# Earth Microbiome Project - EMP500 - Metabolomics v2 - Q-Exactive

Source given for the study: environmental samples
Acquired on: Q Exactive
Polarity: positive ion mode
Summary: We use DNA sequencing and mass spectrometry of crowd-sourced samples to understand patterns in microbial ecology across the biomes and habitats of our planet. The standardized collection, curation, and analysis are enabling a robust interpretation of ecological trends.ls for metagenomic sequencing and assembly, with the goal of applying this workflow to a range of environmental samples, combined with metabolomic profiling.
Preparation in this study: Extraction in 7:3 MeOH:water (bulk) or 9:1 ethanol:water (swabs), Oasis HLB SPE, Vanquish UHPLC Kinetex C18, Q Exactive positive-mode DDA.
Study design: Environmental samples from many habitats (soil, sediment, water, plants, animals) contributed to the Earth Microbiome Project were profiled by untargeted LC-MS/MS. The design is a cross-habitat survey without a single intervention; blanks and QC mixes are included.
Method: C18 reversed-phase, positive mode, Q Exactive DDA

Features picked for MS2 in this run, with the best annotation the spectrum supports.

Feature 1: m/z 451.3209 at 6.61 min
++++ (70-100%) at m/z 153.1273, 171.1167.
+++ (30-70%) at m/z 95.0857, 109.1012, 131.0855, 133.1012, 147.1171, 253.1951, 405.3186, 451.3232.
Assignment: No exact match. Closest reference: enoxolone, CC1(C(=O)O)CCC2(C)CCC3(C)C(=CC(=O)C4C5(C)CCC(O)C(C)(C)C5CCC43C)C2C1 ([M+H-H2O]+ 453.3363), shifted by -2.0157 (-H2). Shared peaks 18, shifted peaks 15. That gives C30H43O3+. The formula is firmer than the structure.
Peak assignments: 95.0857 = C7H11+; 109.1012 = C8H13+; 171.1167 = C13H15+; 451.3232 = C30H43O3+ precursor

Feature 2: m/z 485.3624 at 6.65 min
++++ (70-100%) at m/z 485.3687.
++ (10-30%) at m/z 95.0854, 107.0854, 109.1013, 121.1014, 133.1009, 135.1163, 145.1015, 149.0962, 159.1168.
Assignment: Level 3: C31H48O4 | [M+H]+ | C1CC2(C)CCC3(C)C(=C2CC1(C)C(=O)OC)CC(=O)C1C2(C)CCC(O)C(C)(C)C2CCC13C or isomer The isomer Methyl glycyrrhetinate (COC(=O)C1(C)CCC2(C)CCC3(C)C(=CC(=O)C4C5(C)CCC(O)C(C)(C)C5CCC43C)C2C1) fits about as well.
Peak assignments: 95.0854 = C7H11+; 107.0854 = C8H11+; 109.1013 = C8H13+; 135.1163 = C10H15+; 149.0962 = C10H13O+

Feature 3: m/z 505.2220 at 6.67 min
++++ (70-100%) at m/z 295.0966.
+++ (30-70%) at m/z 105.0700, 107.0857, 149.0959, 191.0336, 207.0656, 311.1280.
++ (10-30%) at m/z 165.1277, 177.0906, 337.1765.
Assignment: Formula C30H32O7 ([M+H]+), rings plus double bonds: 15. No structure assigned.
Peak assignments: 105.0700 = C8H9+; 107.0857 = C8H11+; 149.0959 = C10H13O+; 165.1277 = C11H17O+; 177.0906 = C11H13O2+; 191.0336 = C10H7O4+; 207.0656 = C11H11O4+; 295.0966 = C18H15O4+; 311.1280 = C19H19O4+

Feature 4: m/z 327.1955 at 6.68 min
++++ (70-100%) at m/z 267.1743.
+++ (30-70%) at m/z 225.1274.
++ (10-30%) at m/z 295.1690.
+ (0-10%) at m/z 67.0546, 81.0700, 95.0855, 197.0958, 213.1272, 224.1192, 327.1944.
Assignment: Ion formula C21H27O3+; adduct and structure open. Class: Prenol lipids.
Peak assignments: 67.0546 = C5H7+; 81.0700 = C6H9+; 95.0855 = C7H11+; 197.0958 = C14H13O+; 213.1272 = C15H17O+; 225.1274 = C16H17O+; 267.1743 = C19H23O+ (C2H4O2 lost); 295.1690 = C20H23O2+ (CH4O lost); 327.1944 = C21H27O3+ precursor

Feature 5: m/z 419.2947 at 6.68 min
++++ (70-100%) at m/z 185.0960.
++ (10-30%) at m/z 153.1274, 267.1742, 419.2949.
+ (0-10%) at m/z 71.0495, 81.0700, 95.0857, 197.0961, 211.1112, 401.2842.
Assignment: Precursor ion composition C29H39O2+; no structure assigned.
Peak assignments: 81.0700 = C6H9+; 95.0857 = C7H11+; 153.1274 = C10H17O+; 185.0960 = C13H13O+; 197.0961 = C14H13O+; 267.1742 = C19H23O+; 401.2842 = C29H37O+ (H2O lost); 419.2949 = C29H39O2+ precursor

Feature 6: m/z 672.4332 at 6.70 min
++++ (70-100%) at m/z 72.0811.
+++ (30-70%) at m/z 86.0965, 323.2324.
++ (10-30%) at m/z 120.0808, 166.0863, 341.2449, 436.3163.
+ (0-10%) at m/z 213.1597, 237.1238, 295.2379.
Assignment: Likely formula C36H57N5O7 ([M+H]+, ion C36H58N5O7+). Class: Peptidomimetics.
Peak assignments: 72.0811 = C4H10N+; 86.0965 = C5H12N+; 120.0808 = C8H10N+; 166.0863 = C9H12NO2+; 213.1597 = C11H21N2O2+; 237.1238 = C12H17N2O3+; 295.2379 = C17H31N2O2+; 323.2324 = C18H31N2O3+; 436.3163 = C24H42N3O4+

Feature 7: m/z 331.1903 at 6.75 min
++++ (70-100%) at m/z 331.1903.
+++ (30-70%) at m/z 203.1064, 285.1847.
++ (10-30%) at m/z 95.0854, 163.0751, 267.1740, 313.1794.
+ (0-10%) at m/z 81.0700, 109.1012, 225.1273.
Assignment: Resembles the [M+H-H2O]+ spectrum of 7-hydroxy-1,4a-dimethyl-9-oxo-7-propan-2-yl-2,3,4,4b,5,6,10,10a-octahydrophenanthrene-1-carboxylic acid (CC(C)C1(O)C=C2C(=O)CC3C(C)(C(=O)O)CCCC3(C)C2CC1, m/z 317.2111); the precursor differs by +O -H2. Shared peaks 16, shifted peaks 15. Ion formula C20H27O4+. The scaffold is a hypothesis.
Peak assignments: 81.0700 = C6H9+; 95.0854 = C7H11+; 109.1012 = C8H13+; 163.0751 = C10H11O2+; 203.1064 = C13H15O2+; 225.1273 = C16H17O+; 267.1740 = C19H23O+ (CH2O2 + H2O lost); 285.1847 = C19H25O2+ (CH2O2 lost); 313.1794 = C20H25O3+ (H2O lost); 331.1903 = C20H27O4+ precursor

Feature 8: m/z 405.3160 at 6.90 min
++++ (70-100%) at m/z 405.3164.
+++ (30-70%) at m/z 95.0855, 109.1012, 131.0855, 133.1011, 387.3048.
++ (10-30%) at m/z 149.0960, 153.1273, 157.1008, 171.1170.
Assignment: Ion formula C29H41O+; adduct and structure open.
Peak assignments: 95.0855 = C7H11+; 109.1012 = C8H13+; 149.0960 = C10H13O+; 153.1273 = C10H17O+; 157.1008 = C12H13+; 171.1170 = C13H15+; 387.3048 = C29H39+ (H2O lost); 405.3164 = C29H41O+ precursor

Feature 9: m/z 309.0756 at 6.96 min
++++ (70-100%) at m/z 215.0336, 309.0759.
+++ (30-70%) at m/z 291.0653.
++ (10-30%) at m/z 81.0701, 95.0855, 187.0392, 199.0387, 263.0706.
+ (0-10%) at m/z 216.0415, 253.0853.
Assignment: Ion formula C18H13O5+; adduct and structure open.
Peak assignments: 187.0392 = C11H7O3+; 199.0387 = C12H7O3+; 215.0336 = C12H7O4+ (C6H6O lost); 253.0853 = C16H13O3+ (C2O2 lost); 263.0706 = C17H11O3+ (CH2O2 lost); 291.0653 = C18H11O4+ (H2O lost); 309.0759 = C18H13O5+ precursor

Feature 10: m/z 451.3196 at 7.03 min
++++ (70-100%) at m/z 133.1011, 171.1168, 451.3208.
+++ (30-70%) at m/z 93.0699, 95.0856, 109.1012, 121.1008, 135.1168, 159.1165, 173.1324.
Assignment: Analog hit: Betulonic acid | C=C(C)C1CCC2(C(=O)O)CCC3(C)C(CCC4C5(C)CCC(=O)C(C)(C)C5CCC43C)C12 | [M+H]+ | delta -4.0313 | -H4. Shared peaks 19, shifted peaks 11. That gives C30H42O3 ([M+H]+). The formula is firmer than the structure.
Peak assignments: 93.0699 = C7H9+; 95.0856 = C7H11+; 109.1012 = C8H13+; 135.1168 = C10H15+; 171.1168 = C13H15+; 173.1324 = C13H17+; 451.3208 = C30H43O3+ precursor

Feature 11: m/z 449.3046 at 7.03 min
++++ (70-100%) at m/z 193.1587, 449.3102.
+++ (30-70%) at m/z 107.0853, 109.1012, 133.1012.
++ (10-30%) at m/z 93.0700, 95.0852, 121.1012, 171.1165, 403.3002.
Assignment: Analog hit: enoxolone | CC1(C(=O)O)CCC2(C)CCC3(C)C(=CC(=O)C4C5(C)CCC(O)C(C)(C)C5CCC43C)C2C1 | [M+H-H2O]+ | delta -4.0313 | -H4. (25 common, 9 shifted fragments) Ion formula C30H41O3+. Treat the relationship as a lead only.
Peak assignments: 93.0700 = C7H9+; 95.0852 = C7H11+; 107.0853 = C8H11+; 109.1012 = C8H13+; 171.1165 = C13H15+; 403.3002 = C29H39O+ (CH2O2 lost); 449.3102 = C30H41O3+ precursor

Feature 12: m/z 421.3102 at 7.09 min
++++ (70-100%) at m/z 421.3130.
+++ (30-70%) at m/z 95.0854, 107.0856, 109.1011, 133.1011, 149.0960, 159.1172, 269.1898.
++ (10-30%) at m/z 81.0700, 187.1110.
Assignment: No annotation.
